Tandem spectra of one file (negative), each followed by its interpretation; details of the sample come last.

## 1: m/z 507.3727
507.3674:10[precursor] 490.3620:21 489.3998:5 489.3645:49 475.3753:6 475.3458:7[C29H47O5-] 474.3501:25 327.2923:5[C20H39O3-] 309.2808:21[C20H37O2-] 240.0942:10 239.0910:45[C12H15O5-] 225.0713:7 224.0700:100 179.0730:18 165.0469:12 164.0466:51
Likely formula C30H52O6 ([M-H]-, ion C30H51O6-). Class: Fatty Acyls. RT = 3.1 min Energy setting: 20.
Structure candidates for C30H52O6 [M-H]-, most likely first: CCCCCCCCCCCCCCCCCC(O)CC(=O)OCCCc1cc(O)c(O)c(OC)c1 (in silico) 0.09; CCCCCCCC(C)CCCCCCCCC(O)CC(=O)OCCCc1cc(O)c(O)c(OC)c1 (in silico) 0.06; CCCCCCCCC(C)CCCCCCCC(O)CC(=O)OCCCc1cc(O)c(O)c(OC)c1 (in silico) 0.04; something else 0.81

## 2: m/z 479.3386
462.3363:25 462.2998:4 461.3347:32 446.2968:4 421.3396:5 281.2574:10 281.2399:6 240.0993:6 239.1062:24[C16H15O2-] 239.0908:31[C12H15O5-] 224.0700:100 224.0567:32 179.0711:23[C10H11O3-] 165.0543:25 164.0488:65 138.0319:5
Likely formula C28H48O6 ([M-H]-, ion C28H47O6-). Class: Fatty Acyls. RT = 2.7 min Energy setting: 20.
Structure candidates for C28H48O6 [M-H]-, most likely first: CCCCCCCCCCCCCCCC(O)CC(=O)OCCCc1cc(O)c(O)c(OC)c1 0.45; CCCCCCC(C)CCCCCCCC(O)CC(=O)OCCCc1cc(O)c(O)c(OC)c1 (in silico) 0.05; something else 0.50

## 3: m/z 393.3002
393.2999:41[precursor] 351.2894:37[C22H39O3-] 350.3114:9 349.3094:100[C23H41O2-] 334.2815:7 334.2645:5 331.3013:17[C23H39O-] 319.3065:5 310.2687:5 309.2800:18[C20H37O2-] 307.2654:18[C20H35O2-] 305.2784:20 281.2892:14 237.2236:5[C16H29O-] 221.2368:12 197.1950:4
Composition C24H41O4-; not identified further. RT = 2.4 min Energy setting: 20.

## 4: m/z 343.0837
330.0413:11 328.0580:37 315.0434:16 314.0299:19 313.0374:100[C16H9O7-] 298.0168:38 298.0051:17 295.0237:10 270.0122:28 257.0605:14 242.0212:55 241.0486:57[C14H9O4-] 226.0275:33 214.0233:27 202.0327:12 201.0208:14 199.0385:11[C12H7O3-] 198.0343:12 188.0501:13 187.0414:12[C11H7O3-] 186.0286:23 177.9941:18 175.0342:27 175.0089:13 170.0210:16 157.0668:12[C11H9O-] 155.0495:14[C11H7O-] 117.0323:76
Composition C18H15O7-; not identified further. RT = 0.4 min Energy setting: 20.

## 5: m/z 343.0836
330.0581:13 329.0716:11 329.0428:15 328.0557:33 315.0214:26 314.0487:12 313.0353:100[C16H9O7-] 298.0017:12 270.0169:15 242.0327:23 241.0557:17 238.9724:20 198.0239:16 197.0224:22 194.0149:11 193.0156:15[C9H5O5-] 187.0401:21[C11H7O3-] 186.0402:22 177.9892:30 130.0484:10 118.0296:12
Composition C18H15O7-; not identified further. RT = 0.5 min Energy setting: 20.

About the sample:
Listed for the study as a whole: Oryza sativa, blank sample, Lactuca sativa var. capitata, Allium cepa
Mass spectrometer: Waters Xevo G2 Q-Tof
Sample: growth med: soil (promix and vermiculite); tissue: leaf, stem; cultivar: Good smile; organism: Helianthus annuus
Study: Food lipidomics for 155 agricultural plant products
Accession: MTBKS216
